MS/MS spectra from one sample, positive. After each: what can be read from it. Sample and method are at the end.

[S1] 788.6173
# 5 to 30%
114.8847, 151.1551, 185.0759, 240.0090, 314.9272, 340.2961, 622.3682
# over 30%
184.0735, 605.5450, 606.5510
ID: phosphatidylcholine; PC 36:1; C44H86NO8P; [M+H]+. Sum composition; the individual chains are not resolved. Elutes at 505 s.

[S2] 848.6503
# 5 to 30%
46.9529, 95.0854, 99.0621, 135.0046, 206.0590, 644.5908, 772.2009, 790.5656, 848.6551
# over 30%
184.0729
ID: ether phosphatidylcholine; PC O-42:6; C50H90NO7P; [M+H]+. Elutes at 520 s.
Fragment ions: 848.6551 C50H91NO7P+ (precursor); 95.0854 C7H11+

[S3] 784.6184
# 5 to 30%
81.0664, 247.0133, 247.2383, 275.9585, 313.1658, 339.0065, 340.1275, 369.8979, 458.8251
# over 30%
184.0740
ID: The ion is best explained as C45H87NO7P+. Elutes at 506 s.

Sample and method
Instrument: maXis
Run type: blank
Method: C18 reversed-phase, positive ESI, maXis qTOF
Project: Cross Sectional CF Sputum Samples
